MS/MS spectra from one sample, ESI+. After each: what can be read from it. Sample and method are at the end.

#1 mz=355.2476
101.060 100 C5H9O2+
111.044 99
129.055 82 C6H9O3+
147.065 45 C6H11O4+
191.179 34 C14H23+
209.190 33 C14H25O+
81.070 32 C6H9+
95.085 32 C7H11+
55.055 27 C4H7+
83.049 25 C5H7O+
109.101 25 C8H13+
121.101 24 C9H13+
69.070 22 C5H9+
135.117 21 C10H15+
83.085 19 C6H11+
315.195 19
263.237 17
57.070 17 C4H9+
67.054 16 C5H7+
97.101 16 C7H13+
245.226 15 C18H29+
227.200 14
What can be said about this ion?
Level 3: related to the [M+H-H2O]+ ion of 3-hydroxytetradecanoyl glutamic acid, CCCCCCCCCCCC(O)CC(=O)NC(CCC(=O)O)C(=O)O, with +CH -N (-0.9952 Da). 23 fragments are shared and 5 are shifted. That gives C20H35O5+. The link is tentative. tR 6.3 min.

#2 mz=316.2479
106.050 100 C3H8NO3+
60.045 24 C2H6NO+
88.039 11 C3H6NO2+
149.060 8
150.063 7
57.070 6 C4H9+
71.086 6 C5H11+
95.086 6 C7H11+
Annotation?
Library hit: CCCCCCCCCCCCCC(=O)NC(CO)C(=O)O; C17H33NO4; [M+H]+. Chain isomers are possible. tR 6.4 min.

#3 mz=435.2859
435.283 100 C24H39N2O5+ precursor
121.040 92 C6H5N2O+
417.274 62 C24H37N2O4+ (H2O lost)
95.086 12 C7H11+
139.050 11 C6H7N2O2+
418.278 10
109.101 10 C8H13+
57.070 8 C4H9+
81.070 8 C6H9+
87.044 7 C4H7O2+
71.086 7 C5H11+
69.070 6 C5H9+
83.086 5 C6H11+
107.085 5 C8H11+
121.101 4 C9H13+
85.101 4 C6H13+
115.039 4 C5H7O3+
93.070 4 C7H9+
122.043 4
Best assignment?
Level 4: C24H39N2O5+. tR 6.3 min.

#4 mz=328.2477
106.050 100
95.086 96 C7H11+
125.096 88 C8H13O+
81.070 86 C6H9+
163.075 71 C10H11O2+
109.101 62 C8H13+
69.070 57 C5H9+
83.085 55 C6H11+
149.060 47 C9H9O2+
97.101 44 C7H13+
67.054 42 C5H7+
71.086 40 C5H11+
293.210 39 C18H29O3+ (H2O + NH3 lost)
121.101 39 C9H13+
57.070 38 C4H9+
84.081 33
89.060 33
107.085 32 C8H11+
133.101 30 C10H13+
275.200 30 C18H27O2+ (2 H2O + NH3 lost)
123.117 30 C9H15+
55.054 28 C4H7+
What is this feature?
Ion formula C18H34NO4+; adduct and structure open. tR 6.4 min.

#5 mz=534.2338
149.060 100 C9H9O2+
193.086 21 C11H13O3+
105.033 10 C7H5O+
307.117 6 C16H19O6+
351.144 4 C18H23O7+
150.063 4
113.060 4 C6H9O2+
What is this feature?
Ion C27H36NO10+, likely [M+NH4]+ of C27H32O10; structure open. Likely class: Benzene and substituted derivatives. tR 6.4 min.
Possible structures for C27H32O10 [M+NH4]+ (probability): O=C(CCCC(=O)OCCOCCOC(=O)c1ccccc1)OCCOCCOC(=O)c1ccccc1 (in silico), p=0.20; none of these, p=0.80

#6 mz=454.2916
313.274 100 C19H37O3+
89.060 79 C4H9O2+
81.070 43 C6H9+
71.086 42 C5H11+
57.070 42 C4H9+
95.086 41 C7H11+
133.086 36 C6H13O3+
109.101 31 C8H13+
83.085 31 C6H11+
62.060 25 C2H8NO+
93.070 25 C7H9+
107.085 24 C8H11+
282.279 24 C18H36NO+
437.348 24
69.070 24 C5H9+
97.101 22 C7H13+
85.101 20 C6H13+
121.101 20 C9H13+
67.054 20 C5H7+
125.096 20 C8H13O+
119.086 18 C9H11+
135.117 16 C10H15+
Identity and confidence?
Lipid: LPE 16:0 (C21H44NO7P, [M+H]+). tR 6.4 min.

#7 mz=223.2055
223.205 100 C15H27O+ precursor
79.054 10 C6H7+
81.070 10 C6H9+
67.054 9 C5H7+
57.070 8 C4H9+
71.086 7 C5H11+
183.138 7
107.085 7 C8H11+
93.070 7 C7H9+
200.972 7
121.101 6 C9H13+
95.085 6 C7H11+
155.975 3
123.117 3 C9H15+
111.080 3 C7H11O+
69.070 3 C5H9+
177.956 3
141.127 2 C9H17O+ (C6H10 lost)
135.117 2 C10H15+ (C5H12O lost)
109.101 2 C8H13+
83.085 2 C6H11+
159.969 2
Annotation?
Ion formula C15H27O+; adduct and structure open. tR 6.4 min.

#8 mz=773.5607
59.049 100 C3H7O+
117.091 39 C6H13O2+
175.133 13 C9H19O3+
57.034 8 C3H5O+
115.075 6 C6H11O2+
89.060 5 C4H9O2+
What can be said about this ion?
Ion formula C39H81O14+; adduct and structure open. tR 6.4 min.

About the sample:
Source given for the study: built environment
MS platform: Q Exactive
Surface location: stair_handrail
Material: metal surface swab
Setting: teaching building
Method: C18 positive ESI Q Exactive Plus
Extract: 50% ethanol
Study: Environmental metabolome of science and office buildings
